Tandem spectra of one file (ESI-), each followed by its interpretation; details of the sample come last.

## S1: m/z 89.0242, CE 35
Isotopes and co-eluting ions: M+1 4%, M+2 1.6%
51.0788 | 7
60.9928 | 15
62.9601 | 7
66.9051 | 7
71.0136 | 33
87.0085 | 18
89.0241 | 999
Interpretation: Peaks explained: 71.0136 C3H3O2-, 60.9928 CHO3-. The ion is C3H5O3-. Retention time: 181 s.

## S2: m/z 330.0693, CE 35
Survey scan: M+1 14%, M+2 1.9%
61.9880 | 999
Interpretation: Precursor ion composition C10H12N5O8-; no structure assigned. Retention time: 181 s.

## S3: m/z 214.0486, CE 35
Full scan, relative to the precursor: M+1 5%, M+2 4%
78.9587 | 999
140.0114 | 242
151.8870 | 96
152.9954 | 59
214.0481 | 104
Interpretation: Fragment formulas: 152.9954 C3H6O5P-, 140.0114 C2H7NO4P-, 78.9587 O3P-. The ion is C5H13NO6P-. Class: Glycerophospholipids. Retention time: 187 s.

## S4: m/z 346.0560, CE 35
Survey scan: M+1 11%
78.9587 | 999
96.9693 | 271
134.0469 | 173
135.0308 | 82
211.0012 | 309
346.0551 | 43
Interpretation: Peaks explained: 134.0469 C5H4N5-, 96.9693 H2O4P-, 78.9587 O3P-. [M-H]- of C10H14N5O7P: 3'-AMP, Nc1ncnc2c1ncn2C1OC(CO)C(OP(=O)(O)O)C1O, or an isomer much like it. Class: Purine nucleotides. Retention time: 178 s.
Ranked candidates for C10H14N5O7P [M-H]-: 2'-Adenylic acid, Nc1ncnc2c1ncn2C1OC(CO)C(O)C1OP(=O)(O)O, p=30% | 3'-AMP, Nc1ncnc2c1ncn2C1OC(CO)C(OP(=O)(O)O)C1O, p=30% | adenosine 5'-monophosphate, Nc1ncnc2c1ncn2C1OC(COP(=O)(O)O)C(O)C1O, p=5% | Nc1ncnc2c1ncn2C1OC(CO)C2OP(O)(O)(O)OC21, p=4% | none of these, p=31%

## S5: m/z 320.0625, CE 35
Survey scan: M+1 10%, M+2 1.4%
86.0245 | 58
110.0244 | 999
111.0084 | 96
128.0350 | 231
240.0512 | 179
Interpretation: Fragments: 240.0512 C10H10NO6-, 128.0350 C5H6NO3-, 111.0084 C5H3O3-, 110.0244 C5H4NO2-, 86.0245 C3H4NO2-. C11H14NO10-; most likely C11H15NO10 as [M-H]-. No structure assigned. Class: Carboxylic acids and derivatives. Retention time: 193 s.
Ranked candidates for C11H15NO10 [M-H]-: O=C(O)CCC(NC(=O)CC(O)(CC(=O)O)C(=O)O)C(=O)O, p=47% | O=C(O)CCC(NC(=O)C(O)(CC(=O)O)CC(=O)O)C(=O)O, p=30% | none of these, p=23%

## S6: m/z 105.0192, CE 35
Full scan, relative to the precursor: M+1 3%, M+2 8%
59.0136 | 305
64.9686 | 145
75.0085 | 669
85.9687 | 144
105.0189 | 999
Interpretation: Fragments: 75.0085 C2H3O3-, 59.0136 C2H3O2-. The ion is C3H5O4-. Retention time: 185 s.

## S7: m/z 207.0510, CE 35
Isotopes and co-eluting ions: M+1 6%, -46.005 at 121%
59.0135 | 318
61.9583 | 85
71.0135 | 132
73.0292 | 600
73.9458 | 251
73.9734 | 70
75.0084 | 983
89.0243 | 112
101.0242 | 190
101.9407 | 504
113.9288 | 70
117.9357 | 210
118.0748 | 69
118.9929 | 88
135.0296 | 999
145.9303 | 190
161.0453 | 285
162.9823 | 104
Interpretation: Main product ions: 161.0453 C6H9O5-, 135.0296 C4H7O5-, 101.0242 C4H5O3-, 75.0084 C2H3O3-, 73.0292 C3H5O2-, 59.0135 C2H3O2-. The ion is C7H11O7-. Retention time: 192 s.

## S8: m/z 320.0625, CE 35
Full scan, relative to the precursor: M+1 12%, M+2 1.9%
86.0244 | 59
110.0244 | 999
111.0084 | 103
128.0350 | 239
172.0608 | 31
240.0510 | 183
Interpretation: C11H14NO10-; most likely C11H15NO10 as [M-H]-. No structure assigned. Class: Carboxylic acids and derivatives. Retention time: 188 s.
Ranked candidates for C11H15NO10 [M-H]-: O=C(O)CCC(NC(=O)CC(O)(CC(=O)O)C(=O)O)C(=O)O, p=47% | O=C(O)CCC(NC(=O)C(O)(CC(=O)O)CC(=O)O)C(=O)O, p=30% | none of these, p=23%

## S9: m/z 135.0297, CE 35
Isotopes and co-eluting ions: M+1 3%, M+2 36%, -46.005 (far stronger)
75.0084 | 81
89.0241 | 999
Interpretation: Main product ions: 89.0241 C3H5O3-, 75.0084 C2H3O3-. The ion is C4H7O5-. Retention time: 181 s.

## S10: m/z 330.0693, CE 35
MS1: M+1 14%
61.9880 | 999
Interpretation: Level 4: C10H12N5O8-. Retention time: 187 s.

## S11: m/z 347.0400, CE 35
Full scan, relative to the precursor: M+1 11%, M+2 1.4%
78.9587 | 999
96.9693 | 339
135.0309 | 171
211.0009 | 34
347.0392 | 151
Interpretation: Assigned ions: 211.0009 C5H8O7P-, 135.0309 C5H3N4O-, 96.9693 H2O4P-, 78.9587 O3P-. Neutral formula C10H13N4O8P ([M-H]-); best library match Inosine-5'-monophosphate, SMILES O=c1[nH]cnc2c1ncn2C1OC(COP(=O)(O)O)C(O)C1O. A positional isomer or stereoisomer could give the same spectrum. Belongs to Nucleosides, nucleotides, and analogues / Purine nucleotides. Retention time: 188 s.

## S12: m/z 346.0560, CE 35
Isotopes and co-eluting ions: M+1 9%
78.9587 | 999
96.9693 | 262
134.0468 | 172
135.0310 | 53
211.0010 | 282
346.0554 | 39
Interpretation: [M-H]- of C10H14N5O7P: 3'-AMP, Nc1ncnc2c1ncn2C1OC(CO)C(OP(=O)(O)O)C1O, or an isomer much like it. Class: Purine nucleotides. Retention time: 183 s.
Ranked candidates for C10H14N5O7P [M-H]-: 2'-Adenylic acid, Nc1ncnc2c1ncn2C1OC(CO)C(O)C1OP(=O)(O)O, p=30% | 3'-AMP, Nc1ncnc2c1ncn2C1OC(CO)C(OP(=O)(O)O)C1O, p=30% | adenosine 5'-monophosphate, Nc1ncnc2c1ncn2C1OC(COP(=O)(O)O)C(O)C1O, p=5% | Nc1ncnc2c1ncn2C1OC(CO)C2OP(O)(O)(O)OC21, p=4% | none of these, p=31%

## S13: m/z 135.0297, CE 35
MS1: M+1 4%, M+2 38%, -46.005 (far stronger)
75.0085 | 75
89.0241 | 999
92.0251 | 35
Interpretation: Main product ions: 89.0241 C3H5O3-, 75.0085 C2H3O3-. The ion is C4H7O5-. Retention time: 192 s.

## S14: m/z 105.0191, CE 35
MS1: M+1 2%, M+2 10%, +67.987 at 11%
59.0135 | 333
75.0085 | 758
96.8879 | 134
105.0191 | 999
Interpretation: Peaks explained: 75.0085 C2H3O3-, 59.0135 C2H3O2-. The ion is C3H5O4-. Retention time: 179 s.

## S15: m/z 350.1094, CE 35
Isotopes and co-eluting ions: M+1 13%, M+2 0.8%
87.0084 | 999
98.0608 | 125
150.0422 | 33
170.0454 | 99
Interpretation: Fragments: 170.0454 C7H8NO4-, 98.0608 C5H8NO-, 87.0084 C3H3O3-. C13H20NO10-; most likely C13H21NO10 as [M-H]-. No structure assigned. Class: Organooxygen compounds. Retention time: 188 s.
Ranked candidates for C13H21NO10 [M-H]-: N-Acetyl-9-O-acetylneuraminic acid, CC(=O)NC1C(O)CC(O)(C(=O)O)OC1C(O)C(O)COC(C)=O, p=47% | 7-O-Acetyl-N-acetylneuraminic acid, CC(=O)NC1C(O)CC(O)(C(=O)O)OC1C(OC(C)=O)C(O)CO, p=10% | CC(=O)NC(C(O)CC(=O)C(=O)O)C(O)C(O)C(O)COC(C)=O, p=5% | CC(=O)NC1C(O)CC(O)(C(=O)O)OC1C(O)C(CO)OC(C)=O, p=4% | CC(=O)NC1C(OC(C)=O)CC(O)(C(=O)O)OC1C(O)C(O)CO, p=3% | none of these, p=31%

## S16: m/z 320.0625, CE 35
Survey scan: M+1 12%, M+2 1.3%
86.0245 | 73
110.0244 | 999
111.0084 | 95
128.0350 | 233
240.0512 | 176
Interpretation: Assigned ions: 240.0512 C10H10NO6-, 128.0350 C5H6NO3-, 111.0084 C5H3O3-, 110.0244 C5H4NO2-, 86.0245 C3H4NO2-. C11H14NO10-; most likely C11H15NO10 as [M-H]-. No structure assigned. Class: Carboxylic acids and derivatives. Retention time: 183 s.
Ranked candidates for C11H15NO10 [M-H]-: O=C(O)CCC(NC(=O)CC(O)(CC(=O)O)C(=O)O)C(=O)O, p=47% | O=C(O)CCC(NC(=O)C(O)(CC(=O)O)CC(=O)O)C(=O)O, p=30% | none of these, p=23%

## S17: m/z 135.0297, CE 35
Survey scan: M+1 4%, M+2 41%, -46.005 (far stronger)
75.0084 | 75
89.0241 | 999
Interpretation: Peaks explained: 89.0241 C3H5O3-, 75.0084 C2H3O3-. The ion is C4H7O5-. Retention time: 187 s.

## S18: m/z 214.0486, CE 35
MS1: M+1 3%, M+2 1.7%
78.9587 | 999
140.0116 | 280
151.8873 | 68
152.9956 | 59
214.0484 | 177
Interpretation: Main product ions: 152.9956 C3H6O5P-, 140.0116 C2H7NO4P-, 78.9587 O3P-. The ion is C5H13NO6P-. Class: Glycerophospholipids. Retention time: 182 s.

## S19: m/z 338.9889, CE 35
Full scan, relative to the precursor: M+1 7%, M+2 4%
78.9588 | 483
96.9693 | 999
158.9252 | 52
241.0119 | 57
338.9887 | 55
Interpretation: Main product ions: 241.0119 C6H10O8P-, 96.9693 H2O4P-, 78.9588 O3P-. C6H13O12P2-; most likely C6H14O12P2 as [M-H]-. No structure assigned. Class: Organooxygen compounds. Retention time: 183 s.
Ranked candidates for C6H14O12P2 [M-H]-: Fosfructose, O=P(O)(O)OCC1OC(O)(COP(=O)(O)O)C(O)C1O, p=30% | 1,6-di-O-phosphono-fructose, O=C(COP(=O)(O)O)C(O)C(O)C(O)COP(=O)(O)O, p=14% | Fructose 2,6-bisphosphate, O=P(O)(O)OCC1OC(CO)(OP(=O)(O)O)C(O)C1O, p=13% | none of these, p=43%

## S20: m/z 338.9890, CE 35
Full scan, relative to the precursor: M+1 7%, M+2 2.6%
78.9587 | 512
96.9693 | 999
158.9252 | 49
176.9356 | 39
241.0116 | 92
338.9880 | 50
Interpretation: Fragment formulas: 241.0116 C6H10O8P-, 96.9693 H2O4P-, 78.9587 O3P-. C6H13O12P2-; most likely C6H14O12P2 as [M-H]-. No structure assigned. Class: Organooxygen compounds. Retention time: 188 s.
Ranked candidates for C6H14O12P2 [M-H]-: Fosfructose, O=P(O)(O)OCC1OC(O)(COP(=O)(O)O)C(O)C1O, p=30% | 1,6-di-O-phosphono-fructose, O=C(COP(=O)(O)O)C(O)C(O)C(O)COP(=O)(O)O, p=14% | Fructose 2,6-bisphosphate, O=P(O)(O)OCC1OC(CO)(OP(=O)(O)O)C(O)C1O, p=13% | none of these, p=43%

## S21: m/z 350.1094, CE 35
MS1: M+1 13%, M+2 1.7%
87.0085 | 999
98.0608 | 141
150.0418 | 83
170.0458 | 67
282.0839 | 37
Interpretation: C13H20NO10-; most likely C13H21NO10 as [M-H]-. No structure assigned. Class: Organooxygen compounds. Retention time: 183 s.
Ranked candidates for C13H21NO10 [M-H]-: N-Acetyl-9-O-acetylneuraminic acid, CC(=O)NC1C(O)CC(O)(C(=O)O)OC1C(O)C(O)COC(C)=O, p=47% | 7-O-Acetyl-N-acetylneuraminic acid, CC(=O)NC1C(O)CC(O)(C(=O)O)OC1C(OC(C)=O)C(O)CO, p=10% | CC(=O)NC(C(O)CC(=O)C(=O)O)C(O)C(O)C(O)COC(C)=O, p=5% | CC(=O)NC1C(O)CC(O)(C(=O)O)OC1C(O)C(CO)OC(C)=O, p=4% | CC(=O)NC1C(OC(C)=O)CC(O)(C(=O)O)OC1C(O)C(O)CO, p=3% | none of these, p=31%

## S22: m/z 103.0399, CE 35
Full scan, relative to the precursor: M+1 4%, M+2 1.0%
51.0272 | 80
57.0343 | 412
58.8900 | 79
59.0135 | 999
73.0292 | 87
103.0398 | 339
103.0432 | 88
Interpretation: Peaks explained: 59.0135 C2H3O2-, 57.0343 C3H5O-. The ion is C4H7O3-. Retention time: 190 s.

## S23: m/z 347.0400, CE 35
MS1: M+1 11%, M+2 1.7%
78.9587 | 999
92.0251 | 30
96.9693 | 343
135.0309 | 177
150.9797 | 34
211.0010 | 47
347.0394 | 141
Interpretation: Fragment formulas: 96.9693 H2O4P-, 78.9587 O3P-. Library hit: Inosine-5'-monophosphate; C10H13N4O8P; [M-H]-; O=c1[nH]cnc2c1ncn2C1OC(COP(=O)(O)O)C(O)C1O. Class: Nucleosides, nucleotides, and analogues / Purine nucleotides. Retention time: 182 s.

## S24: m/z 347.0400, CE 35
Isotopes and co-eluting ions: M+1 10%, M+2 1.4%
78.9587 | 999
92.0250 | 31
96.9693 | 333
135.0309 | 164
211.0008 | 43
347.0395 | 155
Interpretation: [M-H]- of Inosine-5'-monophosphate (C10H13N4O8P); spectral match. O=c1[nH]cnc2c1ncn2C1OC(COP(=O)(O)O)C(O)C1O. Class: Nucleosides, nucleotides, and analogues / Purine nucleotides. Retention time: 193 s.

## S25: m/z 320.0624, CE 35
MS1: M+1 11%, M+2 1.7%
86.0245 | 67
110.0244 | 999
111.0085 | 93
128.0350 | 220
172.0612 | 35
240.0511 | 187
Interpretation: Fragment formulas: 240.0511 C10H10NO6-, 128.0350 C5H6NO3-, 110.0244 C5H4NO2-. C11H14NO10-; most likely C11H15NO10 as [M-H]-. No structure assigned. Class: Carboxylic acids and derivatives. Retention time: 178 s.
Ranked candidates for C11H15NO10 [M-H]-: O=C(O)CCC(NC(=O)CC(O)(CC(=O)O)C(=O)O)C(=O)O, p=47% | O=C(O)CCC(NC(=O)C(O)(CC(=O)O)CC(=O)O)C(=O)O, p=30% | none of these, p=23%

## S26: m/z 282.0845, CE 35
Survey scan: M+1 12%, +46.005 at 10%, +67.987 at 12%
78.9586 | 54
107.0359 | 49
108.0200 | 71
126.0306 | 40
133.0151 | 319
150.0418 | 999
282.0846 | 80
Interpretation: Assigned ions: 150.0418 C5H4N5O-, 108.0200 C4H2N3O-. C10H13N5O5, seen as [M-H]-. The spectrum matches Guanosine, N=c1nc(O)c2ncn(C3OC(CO)C(O)C3O)c2[nH]1 (MSI level 2). Regioisomers cannot be ruled out by MS2. Belongs to Nucleosides, nucleotides, and analogues > Purine nucleosides. Retention time: 183 s.

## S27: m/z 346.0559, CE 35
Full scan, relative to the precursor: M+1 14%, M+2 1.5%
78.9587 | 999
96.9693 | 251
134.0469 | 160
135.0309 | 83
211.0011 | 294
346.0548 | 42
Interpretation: Fragments: 211.0011 C5H8O7P-, 135.0309 C5H3N4O-, 134.0469 C5H4N5-, 96.9693 H2O4P-, 78.9587 O3P-. [M-H]- of C10H14N5O7P: 3'-AMP, Nc1ncnc2c1ncn2C1OC(CO)C(OP(=O)(O)O)C1O, or an isomer much like it. Class: Purine nucleotides. Retention time: 188 s.
Ranked candidates for C10H14N5O7P [M-H]-: 2'-Adenylic acid, Nc1ncnc2c1ncn2C1OC(CO)C(O)C1OP(=O)(O)O, p=30% | 3'-AMP, Nc1ncnc2c1ncn2C1OC(CO)C(OP(=O)(O)O)C1O, p=30% | adenosine 5'-monophosphate, Nc1ncnc2c1ncn2C1OC(COP(=O)(O)O)C(O)C1O, p=5% | Nc1ncnc2c1ncn2C1OC(CO)C2OP(O)(O)(O)OC21, p=4% | none of these, p=31%

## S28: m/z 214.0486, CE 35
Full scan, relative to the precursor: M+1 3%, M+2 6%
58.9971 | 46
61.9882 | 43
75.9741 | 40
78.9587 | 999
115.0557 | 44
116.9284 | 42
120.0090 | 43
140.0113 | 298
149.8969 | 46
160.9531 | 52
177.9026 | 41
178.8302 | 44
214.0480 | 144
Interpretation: Fragments: 140.0113 C2H7NO4P-, 78.9587 O3P-. The ion is C5H13NO6P-. Class: Glycerophospholipids. Retention time: 192 s.

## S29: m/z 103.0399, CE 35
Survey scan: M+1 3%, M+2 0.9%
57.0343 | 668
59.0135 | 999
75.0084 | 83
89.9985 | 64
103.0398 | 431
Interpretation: Main product ions: 75.0084 C2H3O3-, 59.0135 C2H3O2-, 57.0343 C3H5O-. The ion is C4H7O3-. Retention time: 184 s.

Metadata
Species: Homo sapiens
Mass spectrometer: Thermo Fusion Tribrid Orbitrap
Study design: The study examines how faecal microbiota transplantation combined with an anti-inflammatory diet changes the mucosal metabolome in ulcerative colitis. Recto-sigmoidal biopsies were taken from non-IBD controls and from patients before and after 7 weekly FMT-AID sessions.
Run details: material: colon biopsy; clinical group: non-IBD control; treatment: none (non-IBD control); factor: Control; sample source: Biopsy
Project: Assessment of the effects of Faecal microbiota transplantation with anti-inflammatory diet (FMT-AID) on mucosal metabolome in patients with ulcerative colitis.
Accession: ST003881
